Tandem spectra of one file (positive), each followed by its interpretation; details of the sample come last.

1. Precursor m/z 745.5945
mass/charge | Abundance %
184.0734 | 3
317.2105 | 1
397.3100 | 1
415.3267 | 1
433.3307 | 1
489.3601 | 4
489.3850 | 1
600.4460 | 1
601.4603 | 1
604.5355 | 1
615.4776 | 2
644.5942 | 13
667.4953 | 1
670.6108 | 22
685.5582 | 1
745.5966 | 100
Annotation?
No annotation. Eluted at 8.5 min.

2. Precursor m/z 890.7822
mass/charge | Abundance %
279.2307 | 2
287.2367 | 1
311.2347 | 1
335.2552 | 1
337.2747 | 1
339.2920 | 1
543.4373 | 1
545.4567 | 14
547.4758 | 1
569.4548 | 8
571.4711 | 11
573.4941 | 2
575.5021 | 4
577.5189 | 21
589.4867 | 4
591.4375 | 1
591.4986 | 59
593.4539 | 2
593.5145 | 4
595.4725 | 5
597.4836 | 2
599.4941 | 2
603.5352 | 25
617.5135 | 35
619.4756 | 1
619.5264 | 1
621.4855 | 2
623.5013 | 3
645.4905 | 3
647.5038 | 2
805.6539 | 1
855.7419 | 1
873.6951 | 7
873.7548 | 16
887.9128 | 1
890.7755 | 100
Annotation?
Likely formula C55H100O7 ([M+NH4]+, ion C55H104NO7+). Likely class: Glycerolipids. Eluted at 9.6 min.
Peak assignments: 545.4567: C35H61O4+; 575.5021: C37H67O4+; 577.5189: C37H69O4+; 591.4986: C37H67O5+; 593.5145: C37H69O5+; 603.5352: C39H71O4+; 617.5135: C39H69O5+; 873.7548: C55H101O7+; 890.7755: C55H104NO7+ (precursor)

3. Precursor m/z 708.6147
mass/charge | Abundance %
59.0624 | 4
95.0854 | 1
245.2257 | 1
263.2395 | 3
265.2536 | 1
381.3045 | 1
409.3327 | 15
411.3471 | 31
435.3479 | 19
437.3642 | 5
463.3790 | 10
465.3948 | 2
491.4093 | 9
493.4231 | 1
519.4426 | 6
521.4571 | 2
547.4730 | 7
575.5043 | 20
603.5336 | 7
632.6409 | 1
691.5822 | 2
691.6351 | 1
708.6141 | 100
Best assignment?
Composition C43H82NO6+; not identified further. Likely class: Glycerolipids. Eluted at 8.9 min.
Peak assignments: 409.3327: C25H45O4+; 411.3471: C25H47O4+; 435.3479: C27H47O4+; 437.3642: C27H49O4+; 463.3790: C29H51O4+; 465.3948: C29H53O4+; 491.4093: C31H55O4+; 493.4231: C31H57O4+; 519.4426: C33H59O4+; 521.4571: C33H61O4+; 547.4730: C35H63O4+; 603.5336: C39H71O4+; 691.5822: C43H79O6+; 708.6141: C43H82NO6+ (precursor)

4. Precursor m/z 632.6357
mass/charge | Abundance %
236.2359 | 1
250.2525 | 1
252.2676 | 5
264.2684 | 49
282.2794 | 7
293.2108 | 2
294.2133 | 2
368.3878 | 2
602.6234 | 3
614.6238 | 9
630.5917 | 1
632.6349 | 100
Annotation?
Composition C42H82NO2+; not identified further. Likely class: Sphingolipids. Eluted at 9.0 min.
Peak assignments: 252.2676: C17H34N+; 264.2684: C18H34N+; 282.2794: C18H36NO+; 602.6234: C41H80NO+; 614.6238: C42H80NO+; 632.6349: C42H82NO2+ (precursor)

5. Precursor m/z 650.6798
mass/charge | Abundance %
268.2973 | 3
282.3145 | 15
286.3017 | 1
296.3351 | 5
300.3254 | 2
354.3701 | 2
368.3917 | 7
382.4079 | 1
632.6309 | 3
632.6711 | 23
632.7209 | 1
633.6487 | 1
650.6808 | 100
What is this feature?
Likely formula C43H87NO2 ([M+H]+, ion C43H88NO2+). Likely class: Sphingolipids. Eluted at 9.4 min.
Peak assignments: 268.2973: C18H38N+; 282.3145: C19H40N+; 300.3254: C19H42NO+; 354.3701: C23H48NO+; 632.6711: C43H86NO+; 633.6487: C43H85O2+; 650.6808: C43H88NO2+ (precursor)
Candidates for C43H87NO2 [M+H]+, with the chance of each: 8% CCCCCCCCCCCCCCCCCCCCCCCC(=O)NC(CC)C(O)CCCCCCCCCCCCCCC (in silico); 7% CCCCCCCCCCCCCCCCCCCCCCCC(=O)NC(C)C(O)CCCCCCCCCCCCCCCC (in silico); 85% something else

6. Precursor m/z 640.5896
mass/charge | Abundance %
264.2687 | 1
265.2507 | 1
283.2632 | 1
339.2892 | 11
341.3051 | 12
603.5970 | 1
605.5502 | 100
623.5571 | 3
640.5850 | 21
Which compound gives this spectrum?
Likely formula C39H74O5 ([M+NH4]+, ion C39H78NO5+). Likely class: Glycerolipids. Eluted at 8.5 min.
Peak assignments: 339.2892: C21H39O3+; 341.3051: C21H41O3+; 605.5502: C39H73O4+; 640.5850: C39H78NO5+ (precursor)

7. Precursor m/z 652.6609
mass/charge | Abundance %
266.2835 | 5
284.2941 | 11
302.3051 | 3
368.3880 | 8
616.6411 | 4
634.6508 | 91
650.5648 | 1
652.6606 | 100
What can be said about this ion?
Cer 42:0;O2, C42H85NO3, [M+H]+ (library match). Sum composition; the individual chains are not resolved. Compound class: ceramide. Eluted at 9.1 min.
Peak assignments: 266.2835: C18H36N+; 284.2941: C18H38NO+; 302.3051: C18H40NO2+; 368.3880: C24H50NO+; 616.6411: C42H82NO+; 634.6508: C42H84NO2+; 652.6606: C42H86NO3+ (precursor)

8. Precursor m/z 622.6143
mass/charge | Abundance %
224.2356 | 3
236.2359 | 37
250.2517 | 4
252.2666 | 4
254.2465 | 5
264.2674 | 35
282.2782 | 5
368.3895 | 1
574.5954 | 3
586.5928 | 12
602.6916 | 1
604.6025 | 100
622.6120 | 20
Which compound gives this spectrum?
Cer 40:1;O2, C40H79NO3, [M+H]+; ceramide by its class-specific fragments. Eluted at 8.5 min.
Peak assignments: 236.2359: C16H30N+; 250.2517: C17H32N+; 254.2465: C16H32NO+; 264.2674: C18H34N+; 282.2782: C18H36NO+; 586.5928: C40H76NO+; 604.6025: C40H78NO2+; 622.6120: C40H80NO3+ (precursor)

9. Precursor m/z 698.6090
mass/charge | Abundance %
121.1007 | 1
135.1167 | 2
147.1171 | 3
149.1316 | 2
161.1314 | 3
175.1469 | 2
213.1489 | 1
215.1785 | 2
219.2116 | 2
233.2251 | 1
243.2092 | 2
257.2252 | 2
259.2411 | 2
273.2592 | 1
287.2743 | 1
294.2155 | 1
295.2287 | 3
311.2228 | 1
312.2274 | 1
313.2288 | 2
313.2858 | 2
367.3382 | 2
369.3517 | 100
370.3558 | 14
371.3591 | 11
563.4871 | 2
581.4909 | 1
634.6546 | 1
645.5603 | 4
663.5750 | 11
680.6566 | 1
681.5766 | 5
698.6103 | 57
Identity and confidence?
Likely formula C45H76O4 ([M+NH4]+, ion C45H80NO4+). Likely class: Steroids and steroid derivatives. Eluted at 8.8 min.
Peak assignments: 369.3517: C27H45+; 681.5766: C45H77O4+; 698.6103: C45H80NO4+ (precursor)

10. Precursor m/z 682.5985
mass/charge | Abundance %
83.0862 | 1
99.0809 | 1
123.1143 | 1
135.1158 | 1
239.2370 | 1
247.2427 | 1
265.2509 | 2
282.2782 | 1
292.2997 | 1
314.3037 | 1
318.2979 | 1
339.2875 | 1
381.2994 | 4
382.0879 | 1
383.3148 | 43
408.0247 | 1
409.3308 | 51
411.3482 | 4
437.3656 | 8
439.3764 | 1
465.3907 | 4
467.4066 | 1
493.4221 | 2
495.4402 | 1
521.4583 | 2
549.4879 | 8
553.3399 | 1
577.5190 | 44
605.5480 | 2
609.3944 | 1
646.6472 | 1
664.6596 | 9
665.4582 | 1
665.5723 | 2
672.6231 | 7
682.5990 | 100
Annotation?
Level 3: TG 38:1 | C41H76O6 | [M+NH4]+. Eluted at 8.9 min.
Peak assignments: 265.2509: C18H33O+; 381.2994: C23H41O4+; 383.3148: C23H43O4+; 409.3308: C25H45O4+; 411.3482: C25H47O4+; 465.3907: C29H53O4+; 521.4583: C33H61O4+; 549.4879: C35H65O4+; 577.5190: C37H69O4+; 605.5480: C39H73O4+; 682.5990: C41H80NO6+ (precursor)

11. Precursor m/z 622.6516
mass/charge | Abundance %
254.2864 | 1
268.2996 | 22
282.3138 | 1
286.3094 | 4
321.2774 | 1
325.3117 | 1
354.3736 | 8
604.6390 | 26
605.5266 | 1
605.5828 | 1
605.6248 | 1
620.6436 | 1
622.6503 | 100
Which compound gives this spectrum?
Likely formula C41H83NO2 ([M+H]+, ion C41H84NO2+). Likely class: Fatty Acyls. Eluted at 9.1 min.
Peak assignments: 268.2996: C18H38N+; 282.3138: C19H40N+; 286.3094: C18H40NO+; 354.3736: C23H48NO+; 604.6390: C41H82NO+; 622.6503: C41H84NO2+ (precursor)
Candidates for C41H83NO2 [M+H]+, with the chance of each: 19% CCCCCCCCCCCCCCCCCCCCCCC(=O)NC(C)C(O)CCCCCCCCCCCCCCC (in silico); 81% something else

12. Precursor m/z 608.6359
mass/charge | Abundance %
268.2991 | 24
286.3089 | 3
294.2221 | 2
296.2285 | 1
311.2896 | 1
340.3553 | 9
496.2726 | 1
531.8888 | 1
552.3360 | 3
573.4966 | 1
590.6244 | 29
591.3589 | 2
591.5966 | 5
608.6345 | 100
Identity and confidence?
Likely formula C40H81NO2 ([M+H]+, ion C40H82NO2+). Likely class: Fatty Acyls. Eluted at 9.0 min.
Peak assignments: 268.2991: C18H38N+; 286.3089: C18H40NO+; 340.3553: C22H46NO+; 590.6244: C40H80NO+; 608.6345: C40H82NO2+ (precursor)
Candidates for C40H81NO2 [M+H]+, with the chance of each: 30% N-[(2S,3R)-3-hydroxyoctadecan-2-yl]docosanamide, CCCCCCCCCCCCCCCCCCCCCC(=O)NC(C)C(O)CCCCCCCCCCCCCCC; 5% CCCCCCCCCCCCCCCCCCCCCC(=O)NC(CO)CCCCCCCCCCCCCCCC (in silico); 65% something else

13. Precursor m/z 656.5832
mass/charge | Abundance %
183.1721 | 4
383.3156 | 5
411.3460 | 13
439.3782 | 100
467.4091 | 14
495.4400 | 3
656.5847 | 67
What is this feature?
Lipid: TG 36:0 (C39H74O6, [M+NH4]+). Eluted at 8.7 min.
Peak assignments: 383.3156: C23H43O4+; 411.3460: C25H47O4+; 439.3782: C27H51O4+; 467.4091: C29H55O4+; 656.5847: C39H78NO6+ (precursor)

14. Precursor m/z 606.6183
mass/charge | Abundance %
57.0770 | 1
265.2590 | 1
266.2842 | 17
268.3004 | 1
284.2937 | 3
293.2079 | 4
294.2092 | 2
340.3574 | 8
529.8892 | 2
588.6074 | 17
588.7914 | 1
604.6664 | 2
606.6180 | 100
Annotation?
Composition C40H80NO2+; not identified further. Likely class: Sphingolipids. Eluted at 8.6 min.
Peak assignments: 266.2842: C18H36N+; 284.2937: C18H38NO+; 340.3574: C22H46NO+; 588.6074: C40H78NO+; 606.6180: C40H80NO2+ (precursor)

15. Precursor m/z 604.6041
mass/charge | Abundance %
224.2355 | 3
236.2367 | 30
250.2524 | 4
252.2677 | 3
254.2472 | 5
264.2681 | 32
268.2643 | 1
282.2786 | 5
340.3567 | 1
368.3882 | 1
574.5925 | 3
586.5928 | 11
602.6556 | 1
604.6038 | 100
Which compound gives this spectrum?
Composition C40H78NO2+; not identified further. Likely class: Sphingolipids. Eluted at 8.5 min.
Peak assignments: 224.2355: C15H30N+; 236.2367: C16H30N+; 250.2524: C17H32N+; 252.2677: C17H34N+; 254.2472: C16H32NO+; 264.2681: C18H34N+; 282.2786: C18H36NO+; 574.5925: C39H76NO+; 586.5928: C40H76NO+; 604.6038: C40H78NO2+ (precursor)

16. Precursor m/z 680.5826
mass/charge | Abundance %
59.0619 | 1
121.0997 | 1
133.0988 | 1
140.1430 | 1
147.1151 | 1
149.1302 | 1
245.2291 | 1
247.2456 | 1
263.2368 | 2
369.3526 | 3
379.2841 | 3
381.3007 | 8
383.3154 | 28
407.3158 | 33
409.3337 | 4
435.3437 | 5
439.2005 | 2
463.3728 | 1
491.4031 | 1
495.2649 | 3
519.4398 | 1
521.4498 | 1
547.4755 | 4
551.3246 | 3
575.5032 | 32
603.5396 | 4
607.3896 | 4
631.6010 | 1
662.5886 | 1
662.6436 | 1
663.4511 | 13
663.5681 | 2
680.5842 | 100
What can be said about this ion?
[M+NH4]+ of TG 38:2, C41H74O6 (rule-based lipid annotation). Eluted at 8.5 min.
Peak assignments: 263.2368: C18H31O+; 369.3526: C27H45+; 379.2841: C23H39O4+; 381.3007: C23H41O4+; 383.3154: C23H43O4+; 407.3158: C25H43O4+; 435.3437: C27H47O4+; 575.5032: C37H67O4+; 680.5842: C41H78NO6+ (precursor)

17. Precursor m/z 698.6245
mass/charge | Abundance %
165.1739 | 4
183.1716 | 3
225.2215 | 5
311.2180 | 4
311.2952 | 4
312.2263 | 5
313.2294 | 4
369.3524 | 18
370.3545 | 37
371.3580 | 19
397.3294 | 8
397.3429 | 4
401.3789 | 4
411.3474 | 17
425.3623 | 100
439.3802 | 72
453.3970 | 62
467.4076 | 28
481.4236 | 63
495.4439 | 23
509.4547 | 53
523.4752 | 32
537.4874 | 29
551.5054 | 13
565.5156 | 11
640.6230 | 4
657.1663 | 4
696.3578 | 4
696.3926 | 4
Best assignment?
Best ion formula, uncertain: C42H84NO6+. Eluted at 9.3 min.
Peak assignments: 225.2215: C15H29O+; 311.2952: C20H39O2+; 369.3524: C27H45+; 397.3294: C24H45O4+; 411.3474: C25H47O4+; 425.3623: C26H49O4+; 467.4076: C29H55O4+; 481.4236: C30H57O4+; 509.4547: C32H61O4+; 537.4874: C34H65O4+; 551.5054: C35H67O4+; 565.5156: C36H69O4+

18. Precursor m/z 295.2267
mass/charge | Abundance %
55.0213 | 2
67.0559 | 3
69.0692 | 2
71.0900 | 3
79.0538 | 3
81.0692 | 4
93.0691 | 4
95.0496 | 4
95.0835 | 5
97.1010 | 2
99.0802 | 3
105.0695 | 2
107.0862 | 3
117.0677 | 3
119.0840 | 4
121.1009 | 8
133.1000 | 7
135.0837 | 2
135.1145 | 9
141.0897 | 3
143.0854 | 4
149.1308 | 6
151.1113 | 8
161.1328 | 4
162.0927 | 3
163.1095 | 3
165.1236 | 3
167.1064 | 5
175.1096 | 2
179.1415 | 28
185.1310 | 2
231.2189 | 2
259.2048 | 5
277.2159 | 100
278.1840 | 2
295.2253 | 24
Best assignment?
Composition C18H31O3+; not identified further. Eluted at 9.5 min.
Peak assignments: 81.0692: C6H9+; 121.1009: C9H13+; 133.1000: C10H13+; 143.0854: C11H11+; 151.1113: C10H15O+; 167.1064: C10H15O2+; 179.1415: C12H19O+; 259.2048: C18H27O+; 277.2159: C18H29O2+; 295.2253: C18H31O3+ (precursor)

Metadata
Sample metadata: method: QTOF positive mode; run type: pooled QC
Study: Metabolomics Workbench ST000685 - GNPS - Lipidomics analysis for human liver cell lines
